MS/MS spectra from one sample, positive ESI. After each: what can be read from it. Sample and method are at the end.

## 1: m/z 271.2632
ion at 57.0707, 139 C4H9+; ion at 69.0706, 114 C5H9+; ion at 71.0863, 174 C5H11+; ion at 81.0705, 88 C6H9+; ion at 83.0861, 172 C6H11+; ion at 85.1018, 112 C6H13+; ion at 95.0860, 99 C7H11+; ion at 97.1017, 112 C7H13+; ion at 103.0758, 159 C5H11O2+; ion at 109.1015, 103 C8H13+; ion at 117.0913, 109 C6H13O2+; ion at 123.1171, 67 C9H15+; ion at 135.1167, 75 C10H15+; ion at 271.2631, 1000 C17H35O2+ precursor
-> C17H35O2+; most likely C17H34O2 as [M+H]+. No structure assigned. Class: Fatty Acyls. (p = 0.94). Retention time: 4.2 min.
Chance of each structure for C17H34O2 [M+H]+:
- Methyl hexadecanoate, CCCCCCCCCCCCCCCC(=O)OC 0.18
- none of these 0.82

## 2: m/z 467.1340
ion at 217.0862, 271 C13H13O3+; ion at 245.0807, 587 C14H13O4+; ion at 257.0808, 373 C15H13O4+; ion at 259.0600, 329 C14H11O5+; ion at 269.0808, 285 C16H13O4+; ion at 273.0756, 1000 C15H13O5+; ion at 283.0600, 273 C16H11O5+; ion at 286.0835, 849 C16H14O5+•; ion at 287.0908, 817; ion at 300.0990, 319 C17H16O5+•; ion at 301.0707, 452 C16H13O6+; ion at 350.1095, 926; ion at 407.1125, 318 C23H19O7+ (C2H4O2 lost); ion at 425.1229, 586 C23H21O8+ (C2H2O lost)
-> Composition C25H23O9+; not identified further. (p = 0.96). Retention time: 3.3 min.

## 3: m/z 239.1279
ion at 59.0500, 240 C3H7O+; ion at 89.0603, 118 C4H9O2+; ion at 91.0548, 385 C7H7+; ion at 95.0860, 51 C7H11+; ion at 105.0339, 390 C7H5O+; ion at 109.1016, 35; ion at 119.0858, 34; ion at 123.1170, 32; ion at 133.0861, 65 C6H13O3+; ion at 149.0598, 55 C9H9O2+ (C4H10O2 lost); ion at 163.0754, 1000 C10H11O2+ (C3H8O2 lost); ion at 164.0788, 41; ion at 177.9923, 63; ion at 195.1229, 47
-> C13H19O4+; most likely C13H18O4 as [M+H]+. No structure assigned. Class: Benzene and substituted derivatives. (p = 1.00). Retention time: 0.9 min.

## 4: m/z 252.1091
ion at 59.0499, 45 C3H7O+; ion at 120.0572, 207; ion at 136.0618, 1000 C5H6N5+; ion at 149.0234, 199; ion at 152.0468, 178 C6H6N3O2+; ion at 163.0753, 61; ion at 177.0547, 61; ion at 178.0989, 35; ion at 252.1091, 93 C10H14N5O3+ precursor
-> C10H14N5O3+; most likely C10H13N5O3 as [M+H]+. No structure assigned. (p = 0.98). Retention time: 5.6 min.
Chance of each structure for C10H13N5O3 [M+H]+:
- Deoxyadenosine, Nc1ncnc2c1ncn2C1CC(O)C(CO)O1 0.19
- cordycepin, Nc1ncnc2c1ncn2C1OC(CO)CC1O 0.12
- 5'-deoxyadenosine, CC1OC(n2cnc3c(N)ncnc32)C(O)C1O 0.06
- none of these 0.63

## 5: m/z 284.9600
ion at 57.0708, 98 C4H9+; ion at 63.0004, 473; ion at 71.0863, 182 C5H11+; ion at 85.1018, 117 C6H13+; ion at 95.0861, 78; ion at 98.9847, 280; ion at 109.1015, 74; ion at 125.0001, 510; ion at 160.9766, 781; ion at 163.0757, 71; ion at 186.9924, 132; ion at 222.9690, 1000; ion at 249.1847, 96; ion at 284.9614, 438 C6H13Cl3O4P+ precursor
-> C6H13Cl3O4P+; most likely C6H12Cl3O4P as [M+H]+. No structure assigned. (p = 0.99). Retention time: 1.7 min.
Chance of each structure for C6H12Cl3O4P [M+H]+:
- Tris(2-chloroethyl) phosphate, O=P(OCCCl)(OCCCl)OCCCl 0.24
- none of these 0.76

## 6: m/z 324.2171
ion at 57.0708, 129 C4H9+; ion at 62.9826, 34; ion at 69.0707, 38; ion at 90.9772, 129; ion at 95.0861, 72 C7H11+; ion at 97.1017, 34; ion at 129.9880, 119; ion at 132.0034, 36; ion at 133.9825, 36; ion at 149.0235, 1000 C8H5O3+; ion at 256.9996, 33; ion at 260.9591, 73; ion at 278.9680, 38; ion at 300.8683, 128
-> Composition C18H30NO4+; not identified further. Class: Benzene and substituted derivatives. (p = 0.99). Retention time: 2.7 min.

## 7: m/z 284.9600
ion at 57.0707, 133 C4H9+; ion at 63.0004, 422; ion at 71.0863, 264 C5H11+; ion at 85.1018, 171 C6H13+; ion at 89.0603, 79; ion at 98.9847, 273; ion at 109.1015, 92; ion at 125.0000, 495; ion at 159.1380, 79; ion at 160.9765, 788; ion at 186.9923, 154; ion at 222.9688, 1000; ion at 249.1850, 86; ion at 284.9611, 466 C6H13Cl3O4P+ precursor
-> C6H13Cl3O4P+; most likely C6H12Cl3O4P as [M+H]+. No structure assigned. (p = 0.99). Retention time: 15.9 min.
Chance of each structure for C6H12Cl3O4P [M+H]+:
- Tris(2-chloroethyl) phosphate, O=P(OCCCl)(OCCCl)OCCCl 0.24
- none of these 0.76

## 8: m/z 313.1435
ion at 91.0547, 1000 C7H7+; ion at 97.0289, 53 C5H5O2+; ion at 136.0618, 140; ion at 149.0233, 499 C8H5O3+
-> Composition C19H21O4+; not identified further. Class: Benzene and substituted derivatives. (p = 1.00). Retention time: 3.2 min.

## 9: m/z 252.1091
ion at 120.0573, 109; ion at 136.0618, 1000 C5H6N5+; ion at 149.0234, 114; ion at 152.0468, 99 C6H6N3O2+; ion at 163.0754, 35; ion at 177.0547, 35; ion at 252.1091, 103 C10H14N5O3+ precursor
-> C10H14N5O3+; most likely C10H13N5O3 as [M+H]+. No structure assigned. (p = 0.98). Retention time: 5.1 min.
Chance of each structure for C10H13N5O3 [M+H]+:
- Deoxyadenosine, Nc1ncnc2c1ncn2C1CC(O)C(CO)O1 0.19
- cordycepin, Nc1ncnc2c1ncn2C1OC(CO)CC1O 0.12
- 5'-deoxyadenosine, CC1OC(n2cnc3c(N)ncnc32)C(O)C1O 0.06
- none of these 0.63

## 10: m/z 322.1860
ion at 57.0707, 85 C4H9+; ion at 71.0861, 50 C5H11+; ion at 89.0602, 44 C4H9O2+; ion at 90.0555, 51; ion at 111.1171, 69 C8H15+; ion at 149.0233, 619 C8H5O3+; ion at 151.0965, 52 C6H15O4+; ion at 157.0495, 1000 C7H9O4+; ion at 171.1378, 63 C10H19O2+; ion at 187.9878, 46; ion at 203.0913, 554 C9H15O5+
-> C14H28NO7+; most likely C14H24O7 as [M+NH4]+. No structure assigned. Class: Carboxylic acids and derivatives. (p = 0.90). Retention time: 8.6 min.
Chance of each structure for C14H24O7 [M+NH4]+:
- CCCCOC(=O)CC(O)(CC(=O)OCC)C(=O)OCC 0.14
- triethyl 2-ethoxypropane-1,2,3-tricarboxylate, CCOC(=O)CC(CC(=O)OCC)(OCC)C(=O)OCC 0.07
- diethyl 2-(diethoxymethyl)-3-formylbutanedioate, CCOC(=O)C(C=O)C(C(=O)OCC)C(OCC)OCC 0.05
- none of these 0.74

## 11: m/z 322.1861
ion at 57.0707, 73 C4H9+; ion at 89.0603, 63 C4H9O2+; ion at 111.1171, 58 C8H15+; ion at 149.0233, 603 C8H5O3+; ion at 157.0495, 1000 C7H9O4+; ion at 158.0531, 49; ion at 167.0336, 49 C8H7O4+; ion at 171.1379, 82 C10H19O2+; ion at 203.0914, 512 C9H15O5+; ion at 299.0617, 55
-> C14H28NO7+; most likely C14H24O7 as [M+NH4]+. No structure assigned. Class: Carboxylic acids and derivatives. (p = 0.90). Retention time: 7.3 min.
Chance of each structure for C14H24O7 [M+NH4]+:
- CCCCOC(=O)CC(O)(CC(=O)OCC)C(=O)OCC 0.14
- triethyl 2-ethoxypropane-1,2,3-tricarboxylate, CCOC(=O)CC(CC(=O)OCC)(OCC)C(=O)OCC 0.07
- diethyl 2-(diethoxymethyl)-3-formylbutanedioate, CCOC(=O)C(C=O)C(C(=O)OCC)C(OCC)OCC 0.05
- none of these 0.74

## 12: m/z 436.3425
ion at 57.0707, 72 C4H9+; ion at 71.0863, 186 C5H11+; ion at 98.9846, 107; ion at 149.0234, 1000 C8H5O3+; ion at 157.0836, 189; ion at 167.0339, 253 C8H7O4+; ion at 301.1409, 57
-> Composition C26H46NO4+; not identified further. Another ion of the same compound would help confirm this. (p = 0.91). Retention time: 0.4 min.

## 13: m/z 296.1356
ion at 59.0500, 65 C3H7O+; ion at 109.1015, 36; ion at 117.0914, 51 C6H13O2+; ion at 139.0213, 48; ion at 149.0235, 54 C8H5O3+; ion at 157.0496, 94 C7H9O4+; ion at 158.0529, 107; ion at 164.0931, 1000 C7H10N5+; ion at 204.0951, 36; ion at 251.1852, 49; ion at 281.0504, 38; ion at 296.1353, 637 C12H18N5O4+ precursor
-> C12H18N5O4+; most likely C12H17N5O4 as [M+H]+. No structure assigned. Class: Purine nucleosides. (p = 0.97). Retention time: 12.4 min.
Chance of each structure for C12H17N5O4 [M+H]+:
- N6,N6-Dimethyladenosine, CN(C)c1ncnc2c1ncn2C1OC(CO)C(O)C1O 0.30
- n6-ethyladenosine, CCNc1ncnc2c1ncn2C1OC(CO)C(O)C1O 0.03
- none of these 0.67

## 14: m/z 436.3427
ion at 57.0707, 65 C4H9+; ion at 71.0863, 199 C5H11+; ion at 98.9847, 161; ion at 149.0235, 1000 C8H5O3+; ion at 157.0836, 114; ion at 167.0340, 328 C8H7O4+; ion at 210.9500, 48
-> C26H46NO4+; most likely C26H42O4 as [M+NH4]+. No structure assigned. Class: Benzene and substituted derivatives. (p = 0.91). Retention time: 1.5 min.
Chance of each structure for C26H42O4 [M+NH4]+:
- Dinonyl phthalate, CCCCCCCCCOC(=O)c1ccccc1C(=O)OCCCCCCCCC 0.11
- Octyl decyl phthalate, CCCCCCCCCCOC(=O)c1ccccc1C(=O)OCCCCCCCC 0.05
- 1-O-heptyl 2-O-undecyl benzene-1,2-dicarboxylate, CCCCCCCCCCCOC(=O)c1ccccc1C(=O)OCCCCCCC 0.04
- bis(2-ethylheptyl) benzene-1,2-dicarboxylate, CCCCCC(CC)COC(=O)c1ccccc1C(=O)OCC(CC)CCCCC 0.03
- none of these 0.77

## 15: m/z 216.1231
ion at 69.0706, 79 C5H9+; ion at 71.0499, 114 C4H7O+; ion at 86.0606, 983 C4H8NO+; ion at 95.0496, 59 C6H7O+; ion at 95.0860, 48 C7H11+; ion at 104.0710, 624 C4H10NO2+; ion at 109.1015, 107 C8H13+; ion at 111.1171, 99 C8H15+; ion at 113.0600, 1000 C6H9O2+; ion at 127.0392, 67 C6H7O3+ (C4H11NO lost); ion at 127.1119, 507 C8H15O+ (C2H3NO3 lost); ion at 129.0548, 49 C6H9O3+ (C4H9NO lost); ion at 198.1125, 112 C10H16NO3+ (H2O lost); ion at 216.1229, 628 C10H18NO4+ precursor
-> Composition C10H18NO4+; not identified further. Class: Carboxylic acids and derivatives. (p = 1.00). Retention time: 20.8 min.

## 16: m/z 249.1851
ion at 118.0781, 167 C9H10+•; ion at 133.1014, 37; ion at 150.0677, 141 C9H10O2+•; ion at 160.1248, 112 C12H16+•; ion at 161.0962, 1000 C11H13O+ (C5H12O lost); ion at 176.1198, 209 C12H16O+•; ion at 249.1850, 129 C16H25O2+ precursor
-> Composition C16H25O2+; not identified further. (p = 0.98). Retention time: 1.6 min.

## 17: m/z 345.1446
ion at 89.0602, 46; ion at 133.0860, 50; ion at 134.0601, 22; ion at 152.0706, 697 C8H10NO2+; ion at 153.0739, 21; ion at 162.9978, 106; ion at 192.0657, 41 C10H10NO3+; ion at 194.0812, 347 C10H12NO3+; ion at 205.0684, 37; ion at 206.0813, 99 C11H12NO3+; ion at 327.1339, 28; ion at 328.1180, 29 C18H18NO5+ (NH3 lost); ion at 345.1444, 1000 C18H21N2O5+ precursor
-> C18H21N2O5+; most likely C18H20N2O5 as [M+H]+. No structure assigned. (p = 0.86). Retention time: 3.5 min.

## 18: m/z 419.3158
ion at 57.0707, 222 C4H9+; ion at 71.0863, 938 C5H11+; ion at 85.1018, 653 C6H13+; ion at 149.0234, 1000 C8H5O3+; ion at 167.0340, 94 C8H7O4+
-> Composition C26H43O4+; not identified further. Class: Benzene and substituted derivatives. (p = 1.00). Retention time: 4.5 min.

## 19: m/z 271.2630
ion at 57.0707, 171 C4H9+; ion at 69.0706, 125 C5H9+; ion at 71.0863, 195 C5H11+; ion at 81.0705, 115 C6H9+; ion at 83.0862, 179 C6H11+; ion at 85.1018, 154 C6H13+; ion at 95.0860, 146 C7H11+; ion at 97.1016, 137 C7H13+; ion at 103.0757, 142 C5H11O2+; ion at 109.1015, 101 C8H13+; ion at 111.1171, 73 C8H15+; ion at 117.0913, 108 C6H13O2+; ion at 229.2162, 78 C14H29O2+ (C3H6 lost); ion at 271.2630, 1000 C17H35O2+ precursor
-> C17H35O2+; most likely C17H34O2 as [M+H]+. No structure assigned. Class: Fatty Acyls. (p = 0.95). Retention time: 11.4 min.
Chance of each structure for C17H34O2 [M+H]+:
- Methyl hexadecanoate, CCCCCCCCCCCCCCCC(=O)OC 0.18
- none of these 0.82

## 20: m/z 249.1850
ion at 118.0780, 162 C9H10+•; ion at 133.1013, 40 C10H13+; ion at 150.0677, 152 C9H10O2+•; ion at 160.1248, 114 C12H16+•; ion at 161.0961, 1000 C11H13O+ (C5H12O lost); ion at 176.1197, 211 C12H16O+•; ion at 249.1850, 112 C16H25O2+ precursor
-> Composition C16H25O2+; not identified further. (p = 0.98). Retention time: 0.6 min.

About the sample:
Species: Aspergillus nidulans
MS platform: Q Exactive
Preparation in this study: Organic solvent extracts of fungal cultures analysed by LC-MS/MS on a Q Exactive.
Study design: Aspergillus nidulans wild type is compared with a strain in which the histone deacetylase RpdA is knocked down, to see how HDAC loss changes the secondary metabolome. Three biological replicates of each strain were extracted with organic solvent.
Sample metadata: extract: organic solvent extract; genotype: rpdA knockdown; strain: FGSC A4
Title: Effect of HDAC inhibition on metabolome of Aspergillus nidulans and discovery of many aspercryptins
Tags: HDAC inhibition, natural products, Secondary Metabolites, aspercryptin, fellutamide
Repository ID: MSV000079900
